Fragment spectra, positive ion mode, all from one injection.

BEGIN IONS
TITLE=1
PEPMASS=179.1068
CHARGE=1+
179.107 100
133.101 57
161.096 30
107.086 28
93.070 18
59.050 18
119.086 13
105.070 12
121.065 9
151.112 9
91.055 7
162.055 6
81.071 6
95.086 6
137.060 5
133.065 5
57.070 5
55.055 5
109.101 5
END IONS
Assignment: The ion is C11H15O2+. It comes off at 341 s.
Peak formulas, by exact mass: 55.055 C4H7+; 57.070 C4H9+; 59.050 C3H7O+; 81.071 C6H9+ loss of C5H6O2; 91.055 C7H7+ loss of C4H8O2; 93.070 C7H9+ loss of C4H6O2; 95.086 C7H11+ loss of C4H4O2; 105.070 C8H9+ loss of C3H6O2; 107.086 C8H11+ loss of C3H4O2; 109.101 C8H13+ loss of C3H2O2; 119.086 C9H11+ loss of C2H4O2; 121.065 C8H9O+ loss of C3H6O; 133.065 C9H9O+ loss of C2H6O; 133.101 C10H13+ loss of CH2O2; 137.060 C8H9O2+ loss of C3H6; 151.112 C10H15O+ loss of CO; 161.096 C11H13O+ loss of H2O; 179.107 C11H15O2+ (precursor)

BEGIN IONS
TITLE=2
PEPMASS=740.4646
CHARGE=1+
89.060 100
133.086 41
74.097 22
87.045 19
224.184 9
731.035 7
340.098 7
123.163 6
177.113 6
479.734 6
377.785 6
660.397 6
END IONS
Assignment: The ion is C32H70NO17+. Likely class: Organooxygen compounds. It comes off at 341 s.
Peak formulas, by exact mass: 87.045 C4H7O2+; 89.060 C4H9O2+; 133.086 C6H13O3+; 177.113 C8H17O4+

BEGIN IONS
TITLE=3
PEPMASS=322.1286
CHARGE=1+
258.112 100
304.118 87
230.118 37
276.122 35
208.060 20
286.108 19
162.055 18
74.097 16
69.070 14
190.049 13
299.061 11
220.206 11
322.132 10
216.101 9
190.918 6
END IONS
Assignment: Likely formula C16H19NO6 ([M+H]+, ion C16H20NO6+). It comes off at 346 s.
Peak formulas, by exact mass: 69.070 C5H9+; 74.097 C4H12N+; 162.055 C9H8NO2+; 208.060 C10H10NO4+; 230.118 C14H16NO2+ loss of C2H4O4; 258.112 C15H16NO3+ loss of CH2O2 + H2O; 286.108 C16H16NO4+ loss of 2 H2O; 304.118 C16H18NO5+ loss of H2O; 322.132 C16H20NO6+ (precursor)

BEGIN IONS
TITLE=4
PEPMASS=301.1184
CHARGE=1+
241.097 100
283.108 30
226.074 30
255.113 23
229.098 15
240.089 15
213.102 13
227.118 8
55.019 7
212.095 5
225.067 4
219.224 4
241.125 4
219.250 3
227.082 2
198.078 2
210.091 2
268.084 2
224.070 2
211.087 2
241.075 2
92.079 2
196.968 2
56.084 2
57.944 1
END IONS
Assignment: Likely formula C16H16N2O4 ([M+H]+, ion C16H17N2O4+). It comes off at 351 s.
Peak formulas, by exact mass: 55.019 C3H3O+; 225.067 C13H9N2O2+ loss of C3H8O2; 226.074 C13H10N2O2+•; 227.118 C14H15N2O+ loss of C2H2O3; 229.098 C13H13N2O2+ loss of C3H4O2; 241.097 C14H13N2O2+ loss of C2H4O2; 255.113 C15H15N2O2+ loss of CH2O2; 283.108 C16H15N2O3+ loss of H2O
Structure candidates for C16H16N2O4 [M+H]+, most likely first: C=CC1=C(C)C(=CC2=NC(=O)C(CCC(=O)O)=C2C)NC1=O, p=0.14; not listed, p=0.86

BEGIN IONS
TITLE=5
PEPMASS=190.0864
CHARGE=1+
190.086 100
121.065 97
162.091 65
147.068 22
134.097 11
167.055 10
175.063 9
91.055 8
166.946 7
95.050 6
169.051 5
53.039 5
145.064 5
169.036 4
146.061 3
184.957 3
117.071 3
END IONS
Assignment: The ion is C11H12NO2+. It comes off at 355 s.
Peak formulas, by exact mass: 53.039 C4H5+; 91.055 C7H7+ loss of C4H5NO2; 95.050 C6H7O+ loss of C5H5NO; 121.065 C8H9O+ loss of C3H3NO; 134.097 C9H12N+ loss of C2O2; 145.064 C10H9O+ loss of CH3NO; 147.068 C9H9NO+•; 162.091 C10H12NO+ loss of CO; 190.086 C11H12NO2+ (precursor)

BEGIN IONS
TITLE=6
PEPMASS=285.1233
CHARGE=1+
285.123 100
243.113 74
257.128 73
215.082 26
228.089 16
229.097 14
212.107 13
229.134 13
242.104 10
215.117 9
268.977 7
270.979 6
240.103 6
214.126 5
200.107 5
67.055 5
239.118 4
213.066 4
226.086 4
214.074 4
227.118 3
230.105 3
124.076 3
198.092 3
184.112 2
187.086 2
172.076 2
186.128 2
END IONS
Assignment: The ion is C16H17N2O3+. It comes off at 359 s.
Peak formulas, by exact mass: 67.055 C5H7+; 200.107 C13H14NO+ loss of C3H3NO2; 212.107 C14H14NO+ loss of C2H3NO2; 213.066 C12H9N2O2+ loss of C4H8O; 215.082 C12H11N2O2+ loss of C4H6O; 226.086 C14H12NO2+ loss of C2H5NO; 227.118 C14H15N2O+ loss of C2H2O2; 228.089 C13H12N2O2+•; 229.097 C13H13N2O2+ loss of C3H4O; 229.134 C14H17N2O+ loss of C2O2; 239.118 C15H15N2O+ loss of CH2O2; 240.103 C15H14NO2+ loss of CH3NO; 243.113 C14H15N2O2+ loss of C2H2O; 257.128 C15H17N2O2+ loss of CO; 285.123 C16H17N2O3+ (precursor)

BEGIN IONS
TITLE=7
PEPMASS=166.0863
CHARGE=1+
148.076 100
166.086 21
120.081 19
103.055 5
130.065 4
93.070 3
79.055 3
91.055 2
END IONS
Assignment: Likely formula C9H11NO2 ([M+H]+, ion C9H12NO2+). It comes off at 360 s.
Peak formulas, by exact mass: 103.055 C8H7+ loss of CH5NO2; 120.081 C8H10N+ loss of CH2O2; 130.065 C9H8N+ loss of 2 H2O; 148.076 C9H10NO+ loss of H2O; 166.086 C9H12NO2+ (precursor)

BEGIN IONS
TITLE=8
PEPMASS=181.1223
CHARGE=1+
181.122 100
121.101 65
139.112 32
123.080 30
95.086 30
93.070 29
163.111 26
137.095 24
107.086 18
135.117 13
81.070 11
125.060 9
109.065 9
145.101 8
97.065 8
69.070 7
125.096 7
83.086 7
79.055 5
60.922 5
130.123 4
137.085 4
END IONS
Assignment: The ion is C11H17O2+. It comes off at 361 s.
Peak formulas, by exact mass: 69.070 C5H9+; 79.055 C6H7+; 81.070 C6H9+; 83.086 C6H11+ loss of C5H6O2; 93.070 C7H9+ loss of C4H8O2; 95.086 C7H11+ loss of C4H6O2; 97.065 C6H9O+ loss of C5H8O; 107.086 C8H11+ loss of C3H6O2; 109.065 C7H9O+ loss of C4H8O; 121.101 C9H13+ loss of C2H4O2; 123.080 C8H11O+ loss of C3H6O; 125.060 C7H9O2+ loss of C4H8; 125.096 C8H13O+ loss of C3H4O; 135.117 C10H15+ loss of CH2O2; 139.112 C9H15O+ loss of C2H2O; 145.101 C11H13+ loss of 2 H2O; 163.111 C11H15O+ loss of H2O; 181.122 C11H17O2+ (precursor)

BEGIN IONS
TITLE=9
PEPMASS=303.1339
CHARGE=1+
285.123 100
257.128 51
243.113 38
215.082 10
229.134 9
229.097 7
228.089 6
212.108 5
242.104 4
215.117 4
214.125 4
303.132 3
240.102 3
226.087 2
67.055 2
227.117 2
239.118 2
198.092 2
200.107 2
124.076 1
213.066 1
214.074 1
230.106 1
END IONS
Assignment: Likely formula C16H18N2O4 ([M+H]+, ion C16H19N2O4+). It comes off at 362 s.
Peak formulas, by exact mass: 212.108 C14H14NO+ loss of C2H5NO3; 215.082 C12H11N2O2+ loss of C4H8O2; 229.097 C13H13N2O2+ loss of C3H6O2; 229.134 C14H17N2O+ loss of C2H2O3; 243.113 C14H15N2O2+ loss of C2H4O2; 257.128 C15H17N2O2+ loss of CH2O2; 285.123 C16H17N2O3+ loss of H2O; 303.132 C16H19N2O4+ (precursor)
Structure candidates for C16H18N2O4 [M+H]+, most likely first: C=CC1=C(C)C(=CC2=C(C)C(CCC(=O)O)C(=O)N2)NC1=O, p=0.26; C=CC1=C(C)C(=O)NC1=CC1=C(C)C(CCC(=O)O)C(=O)N1, p=0.26; not listed, p=0.48

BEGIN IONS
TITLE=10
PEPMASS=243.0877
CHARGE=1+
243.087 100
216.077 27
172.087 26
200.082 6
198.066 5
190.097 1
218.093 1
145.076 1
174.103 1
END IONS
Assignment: lumichrome, C12H10N4O2, [M+H]+, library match (level 2). SMILES n1c2cc(C)c(C)cc2nc2nc(O)nc(O)c12. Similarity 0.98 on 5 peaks. It comes off at 368 s.
Peak formulas, by exact mass: 172.087 C10H10N3+ loss of C2HNO2; 198.066 C11H8N3O+ loss of CH3NO; 200.082 C11H10N3O+ loss of HNCO; 216.077 C11H10N3O2+ loss of HCN; 243.087 C12H11N4O2+ (precursor)

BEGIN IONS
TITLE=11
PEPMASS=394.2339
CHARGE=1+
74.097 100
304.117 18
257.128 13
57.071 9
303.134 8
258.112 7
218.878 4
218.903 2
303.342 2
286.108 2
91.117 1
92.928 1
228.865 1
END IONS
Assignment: No annotation. It comes off at 376 s.

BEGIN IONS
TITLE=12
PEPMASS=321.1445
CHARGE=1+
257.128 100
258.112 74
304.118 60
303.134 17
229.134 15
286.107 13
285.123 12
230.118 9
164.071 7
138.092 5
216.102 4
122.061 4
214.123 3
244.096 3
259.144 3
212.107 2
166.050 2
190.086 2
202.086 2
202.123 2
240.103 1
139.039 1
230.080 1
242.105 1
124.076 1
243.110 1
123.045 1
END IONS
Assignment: The ion is C16H21N2O5+. It comes off at 377 s.
Peak formulas, by exact mass: 138.092 C8H12NO+; 164.071 C9H10NO2+; 216.102 C13H14NO2+; 229.134 C14H17N2O+ loss of C2H4O4; 230.118 C14H16NO2+ loss of C2H5NO3; 257.128 C15H17N2O2+ loss of CH2O2 + H2O; 258.112 C15H16NO3+ loss of CH5NO2; 285.123 C16H17N2O3+ loss of 2 H2O; 303.134 C16H19N2O4+ loss of H2O; 304.118 C16H18NO5+ loss of NH3

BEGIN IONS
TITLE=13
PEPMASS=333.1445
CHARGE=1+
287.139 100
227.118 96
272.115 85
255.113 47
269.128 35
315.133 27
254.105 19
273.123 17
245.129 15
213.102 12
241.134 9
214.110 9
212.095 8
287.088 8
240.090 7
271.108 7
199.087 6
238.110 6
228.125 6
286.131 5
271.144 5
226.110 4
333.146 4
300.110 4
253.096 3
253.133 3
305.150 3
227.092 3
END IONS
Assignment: Likely formula C17H20N2O5 ([M+H]+, ion C17H21N2O5+). It comes off at 380 s.
Peak formulas, by exact mass: 199.087 C12H11N2O+; 213.102 C13H13N2O+; 227.118 C14H15N2O+; 241.134 C15H17N2O+ loss of C2H4O4; 245.129 C14H17N2O2+ loss of C3H4O3; 254.105 C15H14N2O2+•; 255.113 C15H15N2O2+ loss of C2H6O3; 269.128 C16H17N2O2+ loss of CH2O2 + H2O; 271.108 C15H15N2O3+ loss of C2H6O2; 271.144 C16H19N2O2+ loss of CH2O3; 272.115 C15H16N2O3+•; 273.123 C15H17N2O3+ loss of C2H4O2; 287.139 C16H19N2O3+ loss of CH2O2; 333.146 C17H21N2O5+ (precursor)

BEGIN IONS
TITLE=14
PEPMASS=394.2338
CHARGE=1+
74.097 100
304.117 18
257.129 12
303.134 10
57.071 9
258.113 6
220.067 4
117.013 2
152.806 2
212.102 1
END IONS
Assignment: No confident match or formula. It comes off at 381 s.

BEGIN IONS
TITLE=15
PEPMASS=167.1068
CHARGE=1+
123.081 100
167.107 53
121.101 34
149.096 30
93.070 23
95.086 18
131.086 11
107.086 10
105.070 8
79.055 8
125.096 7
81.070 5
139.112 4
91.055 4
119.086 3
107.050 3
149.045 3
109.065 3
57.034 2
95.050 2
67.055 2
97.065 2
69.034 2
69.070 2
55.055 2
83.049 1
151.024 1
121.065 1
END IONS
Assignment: The ion is C10H15O2+. It comes off at 382 s.
Peak formulas, by exact mass: 79.055 C6H7+ loss of C4H8O2; 81.070 C6H9+ loss of C4H6O2; 93.070 C7H9+ loss of C3H6O2; 95.086 C7H11+ loss of C3H4O2; 105.070 C8H9+ loss of C2H6O2; 107.086 C8H11+ loss of C2H4O2; 121.101 C9H13+ loss of CH2O2; 123.081 C8H11O+ loss of C2H4O; 125.096 C8H13O+ loss of C2H2O; 131.086 C10H11+ loss of 2 H2O; 139.112 C9H15O+ loss of CO; 149.096 C10H13O+ loss of H2O; 167.107 C10H15O2+ (precursor)

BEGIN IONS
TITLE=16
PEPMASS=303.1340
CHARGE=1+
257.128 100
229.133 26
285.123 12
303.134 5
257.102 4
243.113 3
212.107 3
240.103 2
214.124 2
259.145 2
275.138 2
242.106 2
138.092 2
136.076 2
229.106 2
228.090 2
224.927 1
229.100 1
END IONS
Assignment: Likely formula C16H18N2O4 ([M+H]+, ion C16H19N2O4+). It comes off at 383 s.
Peak formulas, by exact mass: 229.133 C14H17N2O+ loss of C2H2O3; 257.128 C15H17N2O2+ loss of CH2O2; 303.134 C16H19N2O4+ (precursor)
Structure candidates for C16H18N2O4 [M+H]+, most likely first: C=CC1=C(C)C(=CC2=C(C)C(CCC(=O)O)C(=O)N2)NC1=O, p=0.10; CCC1=C(C)C(=O)NC1=CC1=NC(=O)C(CCC(=O)O)=C1C (in silico), p=0.07; not listed, p=0.83

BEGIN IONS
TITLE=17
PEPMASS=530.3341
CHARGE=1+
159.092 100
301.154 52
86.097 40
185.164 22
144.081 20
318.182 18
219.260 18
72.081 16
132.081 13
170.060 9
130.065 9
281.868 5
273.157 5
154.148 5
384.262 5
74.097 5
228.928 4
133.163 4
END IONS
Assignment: Likely formula C28H43N5O5 ([M+H]+, ion C28H44N5O5+). Likely class: Polypeptides. It comes off at 384 s.
Peak formulas, by exact mass: 72.081 C4H10N+; 74.097 C4H12N+; 86.097 C5H12N+; 130.065 C9H8N+; 132.081 C9H10N+; 144.081 C10H10N+; 159.092 C10H11N2+; 170.060 C11H8NO+; 273.157 C11H21N4O4+; 301.154 C15H19N5O2+•; 318.182 C17H24N3O3+; 384.262 C18H34N5O4+

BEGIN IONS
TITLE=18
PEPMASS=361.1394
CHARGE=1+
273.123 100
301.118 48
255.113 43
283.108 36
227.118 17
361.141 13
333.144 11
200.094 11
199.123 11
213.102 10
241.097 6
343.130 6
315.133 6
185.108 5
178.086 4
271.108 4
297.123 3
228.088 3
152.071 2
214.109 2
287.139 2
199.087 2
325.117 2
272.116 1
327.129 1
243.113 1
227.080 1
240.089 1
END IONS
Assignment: Likely formula C18H20N2O6 ([M+H]+, ion C18H21N2O6+). It comes off at 389 s.
Peak formulas, by exact mass: 178.086 C10H12NO2+; 185.108 C12H13N2+; 199.123 C13H15N2+; 200.094 C12H12N2O+•; 213.102 C13H13N2O+; 227.118 C14H15N2O+; 241.097 C14H13N2O2+; 255.113 C15H15N2O2+; 273.123 C15H17N2O3+ loss of C3H4O3; 283.108 C16H15N2O3+ loss of C2H6O3; 301.118 C16H17N2O4+ loss of C2H4O2; 333.144 C17H21N2O5+ loss of CO; 343.130 C18H19N2O5+ loss of H2O; 361.141 C18H21N2O6+ (precursor)
Structure candidates for C18H20N2O6 [M+H]+, most likely first: CC1=C(CCC(=O)O)C(=Cc2[nH]c(C=O)c(C)c2CCC(=O)O)NC1=O (in silico), p=0.09; Cc1c(-c2[nH]c(C=O)c(CCC(=O)O)c2C)[nH]c(C=O)c1CCC(=O)O (in silico), p=0.03; Cc1c(C=O)[nH]c(-c2[nH]c(C=O)c(C)c2CCC(=O)O)c1CCC(=O)O (in silico), p=0.03; not listed, p=0.85

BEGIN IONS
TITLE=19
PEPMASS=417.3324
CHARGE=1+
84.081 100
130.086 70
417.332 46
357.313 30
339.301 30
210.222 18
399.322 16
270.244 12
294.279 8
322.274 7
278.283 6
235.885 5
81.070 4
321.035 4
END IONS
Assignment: Likely formula C22H44N2O5 ([M+H]+, ion C22H45N2O5+). Likely class: Carboxylic acids and derivatives. It comes off at 393 s.
Peak formulas, by exact mass: 81.070 C6H9+; 84.081 C5H10N+; 130.086 C6H12NO2+; 210.222 C14H28N+; 270.244 C16H32NO2+; 322.274 C20H36NO2+ loss of C2H9NO3; 339.301 C20H39N2O2+ loss of C2H6O3; 357.313 C20H41N2O3+ loss of C2H4O2; 399.322 C22H43N2O4+ loss of H2O; 417.332 C22H45N2O5+ (precursor)

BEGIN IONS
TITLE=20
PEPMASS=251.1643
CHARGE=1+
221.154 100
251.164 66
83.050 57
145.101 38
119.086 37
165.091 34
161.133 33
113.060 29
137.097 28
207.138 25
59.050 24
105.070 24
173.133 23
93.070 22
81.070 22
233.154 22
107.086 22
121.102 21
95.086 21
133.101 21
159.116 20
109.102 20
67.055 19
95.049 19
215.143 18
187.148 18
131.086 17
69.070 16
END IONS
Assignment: Likely formula C15H22O3 ([M+H]+, ion C15H23O3+). It comes off at 395 s.
Peak formulas, by exact mass: 59.050 C3H7O+; 67.055 C5H7+; 69.070 C5H9+; 81.070 C6H9+; 83.050 C5H7O+; 93.070 C7H9+; 95.049 C6H7O+; 95.086 C7H11+; 105.070 C8H9+; 107.086 C8H11+; 109.102 C8H13+; 113.060 C6H9O2+; 119.086 C9H11+; 121.102 C9H13+; 131.086 C10H11+; 133.101 C10H13+; 137.097 C9H13O+; 145.101 C11H13+; 159.116 C12H15+ loss of C3H8O3; 161.133 C12H17+ loss of C3H6O3; 165.091 C10H13O2+ loss of C5H10O; 173.133 C13H17+ loss of C2H6O3; 207.138 C13H19O2+ loss of C2H4O; 215.143 C15H19O+ loss of 2 H2O; 221.154 C14H21O2+ loss of CH2O; 233.154 C15H21O2+ loss of H2O; 251.164 C15H23O3+ (precursor)
Structure candidates for C15H22O3 [M+H]+, most likely first: CC1CC=C2C1CC1(O)C(=O)CC2(C)C1(C)CO, p=0.07; Apotrisporol, CC(C=CC1=C(C)C(=O)CCC1(C)CO)=CCO, p=0.04; CC1=C2C=C(CO)C(CO)CCC2(C)CCC1=O, p=0.03; not listed, p=0.86

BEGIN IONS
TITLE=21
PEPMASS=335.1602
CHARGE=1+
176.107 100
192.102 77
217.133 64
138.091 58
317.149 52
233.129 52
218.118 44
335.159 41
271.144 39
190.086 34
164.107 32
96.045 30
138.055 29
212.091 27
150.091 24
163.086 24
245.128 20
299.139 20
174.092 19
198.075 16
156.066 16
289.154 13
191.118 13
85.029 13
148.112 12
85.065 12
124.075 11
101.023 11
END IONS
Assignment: The ion is C17H23N2O5+. It comes off at 400 s.
Peak formulas, by exact mass: 85.029 C4H5O2+; 85.065 C5H9O+; 96.045 C5H6NO+; 101.023 C4H5O3+; 124.075 C7H10NO+; 138.055 C7H8NO2+; 138.091 C8H12NO+; 148.112 C10H14N+; 150.091 C9H12NO+; 156.066 C7H10NO3+; 163.086 C9H11N2O+; 164.107 C10H14NO+; 174.092 C11H12NO+; 176.107 C11H14NO+; 190.086 C11H12NO2+; 191.118 C11H15N2O+; 192.102 C11H14NO2+; 212.091 C10H14NO4+; 217.133 C13H17N2O+; 218.118 C13H16NO2+; 233.129 C13H17N2O2+; 245.128 C14H17N2O2+ loss of C3H6O3; 271.144 C16H19N2O2+ loss of CH2O2 + H2O; 335.159 C17H23N2O5+ (precursor)

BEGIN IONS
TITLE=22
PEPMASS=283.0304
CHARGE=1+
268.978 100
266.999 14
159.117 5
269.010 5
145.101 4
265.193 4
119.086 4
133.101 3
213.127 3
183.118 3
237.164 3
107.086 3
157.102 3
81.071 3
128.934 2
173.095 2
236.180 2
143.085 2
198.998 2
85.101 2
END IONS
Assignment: Unknown. It comes off at 402 s.

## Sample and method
Organism or sample type: Synechocystis sp. PCC 6803 substr. GT-T
Instrument: Q Exactive HF
Study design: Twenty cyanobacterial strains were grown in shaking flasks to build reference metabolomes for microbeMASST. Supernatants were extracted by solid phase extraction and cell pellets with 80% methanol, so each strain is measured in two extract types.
Sample metadata: material: culture supernatant; setting: shaking flask culture; extract: solid phase extraction
Study: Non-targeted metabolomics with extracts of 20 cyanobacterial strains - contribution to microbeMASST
